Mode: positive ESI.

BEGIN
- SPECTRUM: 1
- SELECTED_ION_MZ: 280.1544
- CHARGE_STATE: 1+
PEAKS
103.054 ... 8 (C8H7+)
106.041 ... 6
120.080 ... 100 (C8H10N+)
121.082 ... 11
131.048 ... 5 (C9H7O+)
134.036 ... 14 (C8H6O2+•)
162.031 ... 10 (C9H6O3+•)
163.031 ... 5
164.046 ... 24 (C9H8O3+•)
166.053 ... 4
166.088 ... 13
180.041 ... 100 (C9H8O4+•)
187.060 ... 12
189.038 ... 6
190.024 ... 7
202.049 ... 5
208.035 ... 38
233.066 ... 25
234.066 ... 4
234.146 ... 5
235.122 ... 15
236.105 ... 5
251.082 ... 6
261.056 ... 6
264.132 ... 4
END
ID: The ion is C15H22NO4+. Confidence 0.95. RT = 468 s

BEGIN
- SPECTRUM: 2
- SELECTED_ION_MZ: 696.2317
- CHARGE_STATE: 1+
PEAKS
136.070 ... 3 (C3H10N3O3+)
182.082 ... 3 (C6H13FNO4+)
192.157 ... 4
203.094 ... 4
209.093 ... 5
225.037 ... 4
229.157 ... 8
244.122 ... 4
245.113 ... 5
246.128 ... 4
257.114 ... 4
294.141 ... 5
300.150 ... 5
313.160 ... 4
322.128 ... 4
324.159 ... 7
325.155 ... 4
328.154 ... 8
329.149 ... 7
336.189 ... 4
354.125 ... 6
375.882 ... 3
409.117 ... 4
453.197 ... 16
454.201 ... 5
455.231 ... 4
468.154 ... 4
508.237 ... 6
521.184 ... 4
549.182 ... 4
567.195 ... 27
622.034 ... 6
678.224 ... 4 (C28H31F3N9O8+)
693.478 ... 4
694.270 ... 4
696.232 ... 100 (precursor)
END
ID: Best formula C28H32F3N9O9 as [M+H]+; not identified further. RT = 519 s

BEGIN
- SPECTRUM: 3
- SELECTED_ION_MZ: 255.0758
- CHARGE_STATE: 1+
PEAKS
154.064 ... 11 (C11H8N+)
181.075 ... 59 (C12H9N2+)
182.081 ... 8
209.070 ... 26 (C13H9N2O+)
210.072 ... 4
227.081 ... 100 (C13H11N2O2+)
228.083 ... 13
255.078 ... 4 (precursor)
END
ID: The ion is C14H11N2O3+. Confidence 1.00. RT = 419 s

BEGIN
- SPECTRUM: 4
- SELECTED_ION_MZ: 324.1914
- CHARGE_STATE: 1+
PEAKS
130.048 ... 5 (C5H8NO3+)
137.071 ... 16 (C7H9N2O+)
147.071 ... 6
150.081 ... 5
151.086 ... 9 (C8H11N2O+)
151.122 ... 14 (C9H15N2+)
152.119 ... 4
169.130 ... 8
178.071 ... 11
179.116 ... 100 (C10H15N2O+)
180.120 ... 8
207.112 ... 43 (C11H15N2O2+)
208.114 ... 6
244.128 ... 10 (C10H18N3O4+)
324.192 ... 31 (precursor)
END
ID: C16H26N3O4+; most likely C16H25N3O4 as [M+H]+. No structure assigned. Confidence 0.94. RT = 415 s

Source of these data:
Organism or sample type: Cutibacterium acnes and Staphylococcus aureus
Mass spectrometer: maXis
This injection: extract: methanol-water (4:1); strain: KPA171202 and JE2; treatment: coculture; medium: BHI broth, anaerobic; time: day 6; material: culture supernatant
Study: C.acnes and S.aureus BHI coculture
